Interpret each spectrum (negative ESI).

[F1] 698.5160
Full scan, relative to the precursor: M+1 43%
279.2338/100 <C18H31O2->;
253.2180/20 <C16H29O2->;
698.5157/17 <C39H73NO7P- precursor>;
436.2850/8 <C21H43NO6P->;
255.2337/7 <C16H31O2->;
281.2490/4;
418.2750/3
Call: C39H73NO7P-; most likely C39H74NO7P as [M-H]-. No structure assigned. Class: Glycerophospholipids. tR 10.8 min. Collision energy 25.

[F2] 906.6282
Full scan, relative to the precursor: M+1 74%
303.2335/100 <C20H31O2->;
846.6078/81;
112.9845/68;
329.2502/54 <C22H33O2->;
357.2804/33 <C24H37O2->;
281.2491/31 <C18H33O2->;
175.0633/28;
369.7918/27;
725.9005/24;
419.3170/24 <C26H43O4->;
218.8123/23;
217.8043/23;
216.0057/22;
138.0681/21 <C8H10O2-•>
Call: Lipid: PC 18:1_24:5 (C50H88NO8P, [M+HCOO]-). tR 10.8 min. Collision energy 25.

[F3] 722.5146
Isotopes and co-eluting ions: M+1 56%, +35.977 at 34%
303.2340/100 <C20H31O2->;
436.2848/14 <C21H43NO6P->;
722.5187/12 <C41H73NO7P- precursor>;
259.2432/10 <C19H31->;
418.2729/4 <C21H41NO5P->;
205.1968/3
Call: C41H73NO7P-; most likely C41H74NO7P as [M-H]-. No structure assigned. Class: Glycerophospholipids. tR 10.8 min. Collision energy 25.

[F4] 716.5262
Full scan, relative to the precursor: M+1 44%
281.2495/100 <C18H33O2->;
255.2337/51 <C16H31O2->;
716.5261/18 <C39H75NO8P- precursor>;
452.2803/4 <C21H43NO7P->;
140.0114/4
Call: phosphatidylethanolamine; PE 16:0_18:1; C39H76NO8P; [M-H]-. tR 10.8 min. Collision energy 25.

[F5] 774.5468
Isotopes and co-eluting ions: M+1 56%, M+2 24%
329.2498/100 <C22H33O2->;
355.2656/46 <C24H35O2->;
774.5479/32 <C45H77NO7P- precursor>;
285.2598/23 <C21H33->;
462.3016/19 <C23H45NO6P->;
436.2851/8 <C21H43NO6P->;
311.2747/7 <C23H35->;
444.2898/7 <C23H43NO5P->;
231.2122/5 <C17H27->;
196.0381/4 <C5H11NO5P->;
140.0112/4 <C2H7NO4P->;
267.2336/4;
281.2479/3
Call: C45H77NO7P-; most likely C45H78NO7P as [M-H]-. No structure assigned. Class: Glycerophospholipids. tR 10.8 min. Collision energy 25.

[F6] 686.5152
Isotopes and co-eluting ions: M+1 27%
241.2178/100 <C15H29O2->;
281.2494/79 <C18H33O2->;
253.2180/76 <C16H29O2->;
686.5155/46 <C38H73NO7P- precursor>;
267.2340/42 <C17H31O2->;
255.2336/9 <C16H31O2->;
462.3029/8;
227.2017/8 <C14H27O2->;
450.3017/6;
436.2854/4;
422.2700/3
Call: C38H73NO7P-; most likely C38H74NO7P as [M-H]-. No structure assigned. Class: Glycerophospholipids. tR 10.8 min. Collision energy 25.

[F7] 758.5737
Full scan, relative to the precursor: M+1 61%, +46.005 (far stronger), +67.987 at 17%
281.2495/100 <C18H33O2->;
269.2495/86 <C17H33O2->;
758.5727/23 <C42H81NO8P- precursor>;
255.2340/6 <C16H31O2->;
494.3278/4;
168.0429/3;
506.3296/3
Call: The ion is C42H81NO8P-. Class: Glycerophospholipids. tR 10.8 min. Collision energy 25.

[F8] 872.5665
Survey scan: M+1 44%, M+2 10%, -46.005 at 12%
112.9849/100;
281.2499/25 <C18H33O2->;
383.2962/5 <C26H39O2->
Call: The ion is C44H82F3NO10P-. Class: Glycerophospholipids. Another ion of the same compound would help confirm this. tR 10.8 min. Collision energy 25.

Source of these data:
Organism or sample type: Homo sapiens
MS platform: ABI Sciex 6600 TripleTOF
Preparation in this study: Cells washed with PBS, extracted with cold methanol/acetonitrile (1:1), dried, redissolved in acetonitrile/water; HILIC (BEH Amide) with ammonium acetate/hydroxide and acetonitrile gradient; AB Sciex 6600 TripleTOF, positive and negative modes.
Strain: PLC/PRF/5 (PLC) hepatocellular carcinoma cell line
Genotype: wild type
Material: Cultured cells
This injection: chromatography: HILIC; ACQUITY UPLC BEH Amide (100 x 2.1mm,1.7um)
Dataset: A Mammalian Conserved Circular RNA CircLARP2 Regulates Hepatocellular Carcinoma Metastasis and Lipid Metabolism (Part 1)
